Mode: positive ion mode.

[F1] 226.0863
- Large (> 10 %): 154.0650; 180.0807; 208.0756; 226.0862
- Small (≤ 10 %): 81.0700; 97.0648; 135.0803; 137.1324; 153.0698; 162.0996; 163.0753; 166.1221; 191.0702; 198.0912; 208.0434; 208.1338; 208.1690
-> The ion is C14H12NO2+. (p = 1.00). RT = 5.7 min.
Peak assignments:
  154.0650: C11H8N+
  180.0807: C13H10N+
  208.0756: C14H10NO+
  226.0862: precursor

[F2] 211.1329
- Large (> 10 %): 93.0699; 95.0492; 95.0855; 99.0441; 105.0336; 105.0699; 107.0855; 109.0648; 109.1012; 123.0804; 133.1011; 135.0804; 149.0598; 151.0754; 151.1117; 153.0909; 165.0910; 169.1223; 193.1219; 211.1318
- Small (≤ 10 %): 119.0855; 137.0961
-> The ion is C12H19O3+. (p = 1.00). RT = 5.8 min.
Peak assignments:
  93.0699: C7H9+
  95.0492: C6H7O+
  95.0855: C7H11+
  99.0441: C5H7O2+
  105.0336: C7H5O+
  105.0699: C8H9+
  107.0855: C8H11+
  109.0648: C7H9O+
  109.1012: C8H13+
  119.0855: C9H11+
  137.0961: C9H13O+
  149.0598: C9H9O2+
  151.0754: C9H11O2+
  151.1117: C10H15O+
  153.0909: C9H13O2+
  165.0910: C10H13O2+
  169.1223: C10H17O2+
  193.1219: C12H17O2+
  211.1318: precursor

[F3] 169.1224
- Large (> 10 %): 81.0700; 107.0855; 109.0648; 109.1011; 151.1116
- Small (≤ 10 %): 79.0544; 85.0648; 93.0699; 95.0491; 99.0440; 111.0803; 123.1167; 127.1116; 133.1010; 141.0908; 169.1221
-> The ion is C10H17O2+. (p = 1.00). RT = 5.8 min.
Peak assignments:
  79.0544: C6H7+
  81.0700: C6H9+
  93.0699: C7H9+
  95.0491: C6H7O+
  107.0855: C8H11+
  109.0648: C7H9O+
  109.1011: C8H13+
  111.0803: C7H11O+
  123.1167: C9H15+
  127.1116: C8H15O+
  141.0908: C8H13O2+
  151.1116: C10H15O+
  169.1221: precursor

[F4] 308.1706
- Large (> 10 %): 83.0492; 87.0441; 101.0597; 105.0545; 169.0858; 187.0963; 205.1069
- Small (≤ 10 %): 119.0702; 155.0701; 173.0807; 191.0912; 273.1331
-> Ion C13H26NO7+, likely [M+NH4]+ of C13H22O7; structure open. (p = 1.00). RT = 5.8 min.
Peak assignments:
  83.0492: C5H7O+
  87.0441: C4H7O2+
  101.0597: C5H9O2+
  105.0545: C4H9O3+
  155.0701: C8H11O3+
  169.0858: C9H13O3+
  173.0807: C8H13O4+
  187.0963: C9H15O4+
  191.0912: C8H15O5+
  205.1069: C9H17O5+
Structure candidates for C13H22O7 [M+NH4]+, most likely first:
  COC(=O)CC(C)OC(=O)CC(C)OC(=O)CC(C)O (13%)
  3-[3-(4-hydroxybutanoyloxy)pentanoyloxy]butanoic acid, CCC(CC(=O)OC(C)CC(=O)O)OC(=O)CCCO (4%)
  something else (83%)

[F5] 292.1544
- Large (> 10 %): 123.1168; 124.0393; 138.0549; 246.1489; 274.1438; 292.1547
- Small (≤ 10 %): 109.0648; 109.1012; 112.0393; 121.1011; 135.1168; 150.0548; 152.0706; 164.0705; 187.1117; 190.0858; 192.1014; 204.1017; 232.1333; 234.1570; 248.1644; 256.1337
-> Ion C16H22NO4+, likely [M+H]+ of C16H21NO4; structure open. (p = 0.95). RT = 5.7 min.
Peak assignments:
  109.0648: C7H9O+
  109.1012: C8H13+
  123.1168: C9H15+
  124.0393: C6H6NO2+
  138.0549: C7H8NO2+
  152.0706: C8H10NO2+
  187.1117: C13H15O+
  190.0858: C11H12NO2+
  204.1017: C12H14NO2+
  232.1333: C14H18NO2+
  246.1489: C15H20NO2+
  248.1644: C15H22NO2+
  256.1337: C16H18NO2+
  274.1438: C16H20NO3+
  292.1547: precursor

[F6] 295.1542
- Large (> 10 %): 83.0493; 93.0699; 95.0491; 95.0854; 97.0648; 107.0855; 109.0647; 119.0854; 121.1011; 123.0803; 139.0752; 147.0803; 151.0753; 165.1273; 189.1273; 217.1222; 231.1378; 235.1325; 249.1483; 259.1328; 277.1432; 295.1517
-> Not annotated. RT = 5.9 min

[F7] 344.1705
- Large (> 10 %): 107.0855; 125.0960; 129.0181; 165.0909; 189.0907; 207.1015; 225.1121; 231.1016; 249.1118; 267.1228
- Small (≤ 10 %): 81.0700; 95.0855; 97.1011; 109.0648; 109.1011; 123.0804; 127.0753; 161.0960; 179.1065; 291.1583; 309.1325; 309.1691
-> Ion C16H26NO7+, likely [M+NH4]+ of C16H22O7; structure open. (p = 0.97). RT = 5.9 min.
Peak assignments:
  81.0700: C6H9+
  95.0855: C7H11+
  97.1011: C7H13+
  107.0855: C8H11+
  109.0648: C7H9O+
  109.1011: C8H13+
  125.0960: C8H13O+
  127.0753: C7H11O2+
  129.0181: C5H5O4+
  161.0960: C11H13O+
  165.0909: C10H13O2+
  179.1065: C11H15O2+
  189.0907: C12H13O2+
  207.1015: C12H15O3+
  225.1121: C12H17O4+
  231.1016: C14H15O3+
  249.1118: C14H17O4+
  267.1228: C14H19O5+
  309.1325: C16H21O6+

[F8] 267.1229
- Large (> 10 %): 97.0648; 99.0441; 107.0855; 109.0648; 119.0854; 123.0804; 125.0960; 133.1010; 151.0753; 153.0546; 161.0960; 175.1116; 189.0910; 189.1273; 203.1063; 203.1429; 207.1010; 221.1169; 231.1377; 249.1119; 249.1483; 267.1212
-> The ion is C14H19O5+. (p = 0.98). RT = 5.7 min.
Peak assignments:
  97.0648: C6H9O+
  99.0441: C5H7O2+
  107.0855: C8H11+
  109.0648: C7H9O+
  119.0854: C9H11+
  125.0960: C8H13O+
  151.0753: C9H11O2+
  153.0546: C8H9O3+
  161.0960: C11H13O+
  175.1116: C12H15O+
  189.0910: C12H13O2+
  189.1273: C13H17O+
  203.1063: C13H15O2+
  207.1010: C12H15O3+
  221.1169: C13H17O3+
  249.1119: C14H17O4+
  267.1212: precursor

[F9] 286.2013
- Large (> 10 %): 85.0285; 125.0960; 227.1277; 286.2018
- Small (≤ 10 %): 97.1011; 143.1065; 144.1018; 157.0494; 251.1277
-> The ion is C15H28NO4+. (p = 1.00). RT = 5.7 min.
Peak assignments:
  85.0285: C4H5O2+
  125.0960: C8H13O+
  157.0494: C7H9O4+
  227.1277: C12H19O4+
  286.2018: precursor

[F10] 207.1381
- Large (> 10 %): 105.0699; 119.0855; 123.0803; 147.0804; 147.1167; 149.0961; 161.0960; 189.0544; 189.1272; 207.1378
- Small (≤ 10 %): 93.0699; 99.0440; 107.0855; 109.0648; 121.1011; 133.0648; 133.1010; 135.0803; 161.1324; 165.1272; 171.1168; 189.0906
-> The ion is C13H19O2+. (p = 1.00). RT = 5.8 min.
Peak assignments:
  93.0699: C7H9+
  99.0440: C5H7O2+
  105.0699: C8H9+
  107.0855: C8H11+
  109.0648: C7H9O+
  119.0855: C9H11+
  133.0648: C9H9O+
  147.0804: C10H11O+
  147.1167: C11H15+
  149.0961: C10H13O+
  161.0960: C11H13O+
  161.1324: C12H17+
  165.1272: C11H17O+
  171.1168: C13H15+
  189.1272: C13H17O+
  207.1378: precursor

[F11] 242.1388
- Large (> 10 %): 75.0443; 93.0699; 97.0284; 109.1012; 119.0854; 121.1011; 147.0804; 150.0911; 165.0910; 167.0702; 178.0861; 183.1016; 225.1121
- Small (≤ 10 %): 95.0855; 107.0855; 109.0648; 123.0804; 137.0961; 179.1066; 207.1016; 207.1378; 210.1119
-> The ion is C12H20NO4+. (p = 1.00). RT = 5.8 min.
Peak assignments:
  75.0443: C3H7O2+
  93.0699: C7H9+
  95.0855: C7H11+
  97.0284: C5H5O2+
  107.0855: C8H11+
  109.0648: C7H9O+
  109.1012: C8H13+
  119.0854: C9H11+
  137.0961: C9H13O+
  147.0804: C10H11O+
  150.0911: C9H12NO+
  165.0910: C10H13O2+
  167.0702: C9H11O3+
  178.0861: C10H12NO2+
  179.1066: C11H15O2+
  183.1016: C10H15O3+
  207.1016: C12H15O3+
  210.1119: C11H16NO3+
  225.1121: C12H17O4+

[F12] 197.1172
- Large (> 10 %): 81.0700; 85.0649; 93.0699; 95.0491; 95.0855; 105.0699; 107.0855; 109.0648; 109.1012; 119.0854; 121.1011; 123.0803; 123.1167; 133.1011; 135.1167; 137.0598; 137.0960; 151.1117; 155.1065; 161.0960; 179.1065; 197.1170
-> The ion is C11H17O3+. (p = 1.00). RT = 5.7 min.
Peak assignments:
  81.0700: C6H9+
  85.0649: C5H9O+
  93.0699: C7H9+
  95.0491: C6H7O+
  95.0855: C7H11+
  105.0699: C8H9+
  107.0855: C8H11+
  109.0648: C7H9O+
  109.1012: C8H13+
  119.0854: C9H11+
  123.1167: C9H15+
  135.1167: C10H15+
  137.0598: C8H9O2+
  137.0960: C9H13O+
  151.1117: C10H15O+
  155.1065: C9H15O2+
  161.0960: C11H13O+
  179.1065: C11H15O2+
  197.1170: precursor

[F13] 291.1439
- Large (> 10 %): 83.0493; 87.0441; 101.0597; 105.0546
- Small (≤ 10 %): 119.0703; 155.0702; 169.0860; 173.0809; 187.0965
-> Ion C13H23O7+, likely [M+H]+ of C13H22O7; structure open. (p = 0.99). RT = 5.8 min.
Peak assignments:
  83.0493: C5H7O+
  87.0441: C4H7O2+
  101.0597: C5H9O2+
  105.0546: C4H9O3+
  169.0860: C9H13O3+
  187.0965: C9H15O4+

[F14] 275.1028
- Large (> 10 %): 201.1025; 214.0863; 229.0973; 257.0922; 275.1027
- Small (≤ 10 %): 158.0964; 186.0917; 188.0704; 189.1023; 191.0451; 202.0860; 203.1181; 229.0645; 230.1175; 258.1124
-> Ion C14H15N2O4+, likely [M+H]+ of C14H14N2O4; structure open. (p = 0.77). RT = 5.8 min.
Peak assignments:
  186.0917: C12H12NO+
  188.0704: C11H10NO2+
  189.1023: C11H13N2O+
  201.1025: C12H13N2O+
  202.0860: C12H12NO2+
  214.0863: C13H12NO2+
  229.0973: C13H13N2O2+
  257.0922: C14H13N2O3+
  275.1027: precursor

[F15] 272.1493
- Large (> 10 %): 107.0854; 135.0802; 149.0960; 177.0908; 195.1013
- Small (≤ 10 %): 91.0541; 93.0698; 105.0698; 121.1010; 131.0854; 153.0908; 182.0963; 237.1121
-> The ion is C13H22NO5+. (p = 1.00). RT = 5.8 min.
Peak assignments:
  107.0854: C8H11+
  131.0854: C10H11+
  149.0960: C10H13O+
  153.0908: C9H13O2+
  177.0908: C11H13O2+
  182.0963: C13H12N+
  195.1013: C11H15O3+

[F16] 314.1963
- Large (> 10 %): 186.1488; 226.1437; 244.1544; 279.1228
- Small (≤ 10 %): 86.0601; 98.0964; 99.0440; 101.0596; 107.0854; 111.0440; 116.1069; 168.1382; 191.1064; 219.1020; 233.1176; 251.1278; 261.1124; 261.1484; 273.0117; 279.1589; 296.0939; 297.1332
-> The ion is C16H28NO5+. (p = 0.93). RT = 5.7 min.
Peak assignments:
  86.0601: C4H8NO+
  98.0964: C6H12N+
  99.0440: C5H7O2+
  107.0854: C8H11+
  111.0440: C6H7O2+
  116.1069: C6H14NO+
  168.1382: C10H18NO+
  186.1488: C10H20NO2+
  226.1437: C12H20NO3+
  233.1176: C14H17O3+
  244.1544: C12H22NO4+
  251.1278: C14H19O4+
  261.1484: C16H21O3+
  279.1589: C16H23O4+

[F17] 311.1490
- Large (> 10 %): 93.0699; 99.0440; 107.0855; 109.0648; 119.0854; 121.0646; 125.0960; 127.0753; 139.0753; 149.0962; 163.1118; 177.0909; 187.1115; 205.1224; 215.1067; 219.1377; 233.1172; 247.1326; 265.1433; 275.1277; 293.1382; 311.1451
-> Ion C16H23O6+, likely [M+H]+ of C16H22O6; structure open. (p = 0.92). RT = 5.8 min.
Peak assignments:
  93.0699: C7H9+
  99.0440: C5H7O2+
  107.0855: C8H11+
  109.0648: C7H9O+
  119.0854: C9H11+
  121.0646: C8H9O+
  125.0960: C8H13O+
  127.0753: C7H11O2+
  139.0753: C8H11O2+
  149.0962: C10H13O+
  163.1118: C11H15O+
  177.0909: C11H13O2+
  187.1115: C13H15O+
  205.1224: C13H17O2+
  215.1067: C14H15O2+
  219.1377: C14H19O2+
  233.1172: C14H17O3+
  247.1326: C15H19O3+
  265.1433: C15H21O4+
  275.1277: C16H19O4+
  293.1382: C16H21O5+
  311.1451: precursor

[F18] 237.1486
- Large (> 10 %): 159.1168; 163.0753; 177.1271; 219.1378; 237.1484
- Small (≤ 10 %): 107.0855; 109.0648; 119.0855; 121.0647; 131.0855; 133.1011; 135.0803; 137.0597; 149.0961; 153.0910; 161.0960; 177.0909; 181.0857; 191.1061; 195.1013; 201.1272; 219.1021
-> The ion is C14H21O3+. (p = 1.00). RT = 5.8 min.
Peak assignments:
  107.0855: C8H11+
  109.0648: C7H9O+
  119.0855: C9H11+
  121.0647: C8H9O+
  131.0855: C10H11+
  137.0597: C8H9O2+
  149.0961: C10H13O+
  153.0910: C9H13O2+
  159.1168: C12H15+
  161.0960: C11H13O+
  163.0753: C10H11O2+
  177.0909: C11H13O2+
  177.1271: C12H17O+
  181.0857: C10H13O3+
  191.1061: C12H15O2+
  195.1013: C11H15O3+
  201.1272: C14H17O+
  219.1378: C14H19O2+
  237.1484: precursor

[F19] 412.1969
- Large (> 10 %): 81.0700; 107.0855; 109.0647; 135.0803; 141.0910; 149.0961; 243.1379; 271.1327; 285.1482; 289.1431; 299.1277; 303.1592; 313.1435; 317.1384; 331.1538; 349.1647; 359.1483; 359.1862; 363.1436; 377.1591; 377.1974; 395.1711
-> Ion C20H30NO8+, likely [M+NH4]+ of C20H26O8; structure open. (p = 0.94). RT = 5.9 min.
Peak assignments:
  81.0700: C6H9+
  107.0855: C8H11+
  109.0647: C7H9O+
  141.0910: C8H13O2+
  149.0961: C10H13O+
  243.1379: C16H19O2+
  271.1327: C17H19O3+
  285.1482: C18H21O3+
  289.1431: C17H21O4+
  299.1277: C18H19O4+
  303.1592: C18H23O4+
  313.1435: C19H21O4+
  317.1384: C18H21O5+
  331.1538: C19H23O5+
  349.1647: C19H25O6+
  359.1483: C20H23O6+
  363.1436: C19H23O7+
  377.1591: C20H25O7+
  395.1711: C20H27O8+

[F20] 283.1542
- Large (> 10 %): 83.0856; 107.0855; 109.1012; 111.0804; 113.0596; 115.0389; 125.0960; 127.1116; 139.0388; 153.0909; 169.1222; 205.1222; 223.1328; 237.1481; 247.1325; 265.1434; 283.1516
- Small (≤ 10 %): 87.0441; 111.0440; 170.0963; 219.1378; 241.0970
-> Ion C15H23O5+, likely [M+H]+ of C15H22O5; structure open. (p = 0.83). RT = 5.8 min.
Peak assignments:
  83.0856: C6H11+
  87.0441: C4H7O2+
  107.0855: C8H11+
  109.1012: C8H13+
  111.0440: C6H7O2+
  111.0804: C7H11O+
  113.0596: C6H9O2+
  115.0389: C5H7O3+
  125.0960: C8H13O+
  127.1116: C8H15O+
  139.0388: C7H7O3+
  153.0909: C9H13O2+
  169.1222: C10H17O2+
  205.1222: C13H17O2+
  219.1378: C14H19O2+
  223.1328: C13H19O3+
  237.1481: C14H21O3+
  247.1325: C15H19O3+
  265.1434: C15H21O4+
  283.1516: precursor

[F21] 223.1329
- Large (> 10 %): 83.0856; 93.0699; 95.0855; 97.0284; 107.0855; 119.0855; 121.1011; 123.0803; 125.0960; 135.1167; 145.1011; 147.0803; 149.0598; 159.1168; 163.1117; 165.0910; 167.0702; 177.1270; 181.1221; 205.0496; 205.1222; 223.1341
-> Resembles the [M+H-H2O]+ spectrum of 2-(6-hydroxy-6-methyloctyl)-2H-furan-5-one (CCC(C)(O)CCCCCC1C=CC(=O)O1, m/z 209.1536); the precursor differs by +O -H2. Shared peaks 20, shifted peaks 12. Ion formula C13H19O3+. The link is tentative. RT = 5.7 min.
Peak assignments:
  83.0856: C6H11+
  93.0699: C7H9+
  95.0855: C7H11+
  97.0284: C5H5O2+
  107.0855: C8H11+
  119.0855: C9H11+
  125.0960: C8H13O+
  135.1167: C10H15+
  147.0803: C10H11O+
  149.0598: C9H9O2+
  163.1117: C11H15O+
  167.0702: C9H11O3+
  177.1270: C12H17O+
  205.1222: C13H17O2+
  223.1341: precursor

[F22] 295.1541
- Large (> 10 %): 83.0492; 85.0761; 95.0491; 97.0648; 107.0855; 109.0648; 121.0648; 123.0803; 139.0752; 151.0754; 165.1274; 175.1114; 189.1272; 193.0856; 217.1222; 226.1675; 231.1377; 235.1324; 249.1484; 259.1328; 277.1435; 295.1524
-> Ion C16H23O5+, likely [M+H]+ of C16H22O5; structure open. (p = 0.81). RT = 5.8 min.
Peak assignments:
  83.0492: C5H7O+
  95.0491: C6H7O+
  97.0648: C6H9O+
  107.0855: C8H11+
  109.0648: C7H9O+
  121.0648: C8H9O+
  139.0752: C8H11O2+
  151.0754: C9H11O2+
  165.1274: C11H17O+
  175.1114: C12H15O+
  189.1272: C13H17O+
  193.0856: C11H13O3+
  217.1222: C14H17O2+
  231.1377: C15H19O2+
  235.1324: C14H19O3+
  249.1484: C15H21O3+
  259.1328: C16H19O3+
  277.1435: C16H21O4+
  295.1524: precursor

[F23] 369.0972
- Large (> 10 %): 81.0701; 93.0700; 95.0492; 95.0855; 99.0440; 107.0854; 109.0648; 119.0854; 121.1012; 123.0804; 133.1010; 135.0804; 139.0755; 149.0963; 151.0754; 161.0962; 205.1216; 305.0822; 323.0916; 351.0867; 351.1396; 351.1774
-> Formula only (level 4): ion C20H17O7+; adduct uncertain. RT = 5.7 min.
Peak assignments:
  81.0701: C6H9+
  93.0700: C7H9+
  95.0492: C6H7O+
  99.0440: C5H7O2+
  107.0854: C8H11+
  109.0648: C7H9O+
  119.0854: C9H11+
  139.0755: C8H11O2+
  151.0754: C9H11O2+
  323.0916: C19H15O5+
  351.0867: C20H15O6+

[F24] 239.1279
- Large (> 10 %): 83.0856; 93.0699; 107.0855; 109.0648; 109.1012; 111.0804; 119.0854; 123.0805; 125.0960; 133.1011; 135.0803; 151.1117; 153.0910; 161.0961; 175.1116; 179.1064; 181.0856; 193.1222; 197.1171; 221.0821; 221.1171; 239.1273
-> Ion C13H19O4+, likely [M+H]+ of C13H18O4; structure open. (p = 0.83). RT = 5.9 min.
Peak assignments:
  83.0856: C6H11+
  93.0699: C7H9+
  107.0855: C8H11+
  109.0648: C7H9O+
  109.1012: C8H13+
  111.0804: C7H11O+
  119.0854: C9H11+
  125.0960: C8H13O+
  151.1117: C10H15O+
  153.0910: C9H13O2+
  161.0961: C11H13O+
  175.1116: C12H15O+
  179.1064: C11H15O2+
  181.0856: C10H13O3+
  193.1222: C12H17O2+
  197.1171: C11H17O3+
  221.1171: C13H17O3+
  239.1273: precursor

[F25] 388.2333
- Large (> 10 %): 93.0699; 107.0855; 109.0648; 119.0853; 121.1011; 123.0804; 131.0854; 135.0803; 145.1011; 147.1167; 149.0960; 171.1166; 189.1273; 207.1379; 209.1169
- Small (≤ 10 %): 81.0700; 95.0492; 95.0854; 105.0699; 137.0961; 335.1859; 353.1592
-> Ion C19H34NO7+, likely [M+NH4]+ of C19H30O7; structure open. (p = 0.98). RT = 5.7 min.
Peak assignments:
  81.0700: C6H9+
  93.0699: C7H9+
  95.0492: C6H7O+
  95.0854: C7H11+
  105.0699: C8H9+
  107.0855: C8H11+
  109.0648: C7H9O+
  119.0853: C9H11+
  131.0854: C10H11+
  137.0961: C9H13O+
  147.1167: C11H15+
  149.0960: C10H13O+
  171.1166: C13H15+
  189.1273: C13H17O+
  207.1379: C13H19O2+
  209.1169: C12H17O3+
  335.1859: C19H27O5+

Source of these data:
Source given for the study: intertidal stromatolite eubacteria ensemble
Acquired on: Q Exactive
Preparation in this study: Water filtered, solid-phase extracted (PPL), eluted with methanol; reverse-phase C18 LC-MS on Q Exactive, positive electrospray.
Extract: methanol (100%)
Setting: stromatolite barrage pool
Method: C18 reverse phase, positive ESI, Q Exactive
Material: pool water (dissolved organic matter)
Site: S7
Data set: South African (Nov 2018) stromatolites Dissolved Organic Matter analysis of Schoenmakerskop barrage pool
